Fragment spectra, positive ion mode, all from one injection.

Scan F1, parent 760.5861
> 129.101, 11
> 132.995, 12
> 136.087, 12
> 184.074, 100
> 194.076, 14
> 202.124, 11
> 209.119, 11 = C15H15N+•
> 215.068, 12 = C6H16O6P+
> 245.992, 12
> 247.816, 12
> 262.903, 12
> 284.873, 12
> 331.185, 11
> 373.081, 11
> 397.147, 10
> 401.883, 15
> 403.147, 11
> 408.967, 11
> 410.826, 10
> 458.964, 11
> 465.177, 11
> 532.790, 12
> 539.118, 11
> 562.094, 12
> 569.957, 14
> 621.970, 12
> 632.249, 12
> 760.595, 15
Identity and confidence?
Lipid: PC 34:1 (C42H82NO8P, [M+H]+). Retention time: 6.0 min.

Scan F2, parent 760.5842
> 86.106, 11
> 135.077, 10
> 184.037, 7 = C4H11NO5P+
> 184.073, 100
> 202.059, 9
> 205.048, 10 = C11H9O4+
> 255.056, 8
> 270.279, 11 = C17H36NO+
> 307.185, 7
> 335.379, 7
> 366.076, 9
> 387.078, 7
> 395.033, 7
> 405.113, 10
> 421.103, 10
> 425.397, 7 = C27H53O3+
> 426.804, 7
> 452.142, 9
> 481.100, 10
> 483.248, 8
> 494.260, 7
> 497.341, 8
> 560.124, 8
> 562.993, 7
> 608.059, 8
> 757.862, 7
> 758.552, 9
> 760.591, 10 = C42H83NO8P+ (precursor)
Annotation?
Fragments are those of a phosphatidylcholine. Mass fits PC 34:1, C42H82NO8P, as [M+H]+. Only the total of carbons and double bonds is known. Retention time: 6.2 min.

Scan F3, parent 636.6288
> 95.037, 10
> 111.115, 9
> 166.114, 9
> 214.255, 9
> 230.141, 8
> 238.247, 9
> 250.252, 14 = C17H32N+
> 252.268, 37 = C17H34N+
> 253.270, 17
> 261.268, 14
> 264.269, 100 = C18H34N+
> 265.272, 31
> 266.277, 9
> 282.281, 29
> 299.286, 11
> 307.321, 8
> 354.333, 10
> 368.397, 8
> 369.400, 9
> 517.516, 12
> 561.414, 8
> 590.584, 9 = C39H76NO2+
> 602.591, 9
> 618.612, 11
> 619.785, 8
> 634.440, 10
> 634.587, 10
> 634.723, 8
What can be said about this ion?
Cer 18:1;O2/23:0, C41H81NO3, [M+H]+; ceramide by its class-specific fragments. Retention time: 12.2 min.

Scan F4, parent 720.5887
> 113.136, 8
> 132.105, 8
> 155.181, 12
> 156.897, 9
> 174.169, 8
> 184.074, 100
> 185.081, 15 = C9H13O4+
> 195.221, 10
> 211.174, 9
> 251.207, 8
> 267.272, 15
> 388.209, 9
> 405.345, 9
> 407.268, 8
> 425.442, 7
> 446.433, 8
> 482.366, 7
> 499.285, 8
> 522.612, 8
> 543.572, 11
> 577.518, 11 = C37H69O4+
> 604.534, 8
> 615.394, 8
> 678.623, 10
> 716.800, 7
> 717.478, 7
> 718.816, 17
> 720.597, 15 = C40H83NO7P+ (precursor)
Identity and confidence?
[M+H]+ of PC O-32:0, C40H82NO7P (rule-based lipid annotation). Sum composition; the individual chains are not resolved. Retention time: 12.4 min.

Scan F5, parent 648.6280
> 71.064, 8
> 98.103, 8
> 101.055, 7
> 109.113, 9
> 111.071, 7
> 115.085, 9
> 135.084, 10
> 139.148, 7 = C10H19+
> 144.075, 7
> 166.098, 8
> 252.267, 14 = C17H34N+
> 253.278, 7
> 264.268, 100 = C18H34N+
> 264.326, 10
> 268.296, 7
> 282.281, 29
> 283.284, 8
> 335.212, 9
> 378.371, 7 = C25H48NO+
> 494.530, 9 = C33H68NO+
> 536.578, 7 = C36H74NO+
> 586.601, 8
> 612.601, 7
> 616.617, 7
> 630.623, 7
> 632.629, 14
> 646.638, 16
> 648.633, 9 = C42H82NO3+ (precursor)
What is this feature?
Fragments are those of a ceramide. Mass fits Cer 18:1;O2/24:1, C42H81NO3, as [M+H]+. Retention time: 12.4 min.

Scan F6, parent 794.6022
> 87.102, 11
> 91.053, 10
> 111.119, 8
> 113.096, 7 = C7H13O+
> 127.043, 7
> 133.080, 8
> 164.010, 10 = C4H7NO4P+
> 184.073, 100
> 185.080, 14 = C9H13O4+
> 186.082, 8
> 192.002, 7
> 202.037, 23
> 215.004, 7
> 248.123, 8
> 248.248, 9
> 266.259, 8
> 287.223, 8
> 370.957, 10
> 522.593, 12 = C36H76N+
> 523.602, 11
> 540.831, 8
> 605.552, 31 = C39H73O4+
> 606.548, 39
> 607.537, 8
> 655.566, 8 = C43H75O4+
> 737.448, 7
> 790.522, 11
> 791.527, 12
What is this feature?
Lipid: PC O-38:5 (C46H84NO7P, [M+H]+). Retention time: 13.2 min.

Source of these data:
MS platform: maXis
Run type: blank
Study: WinCF pH Experiments
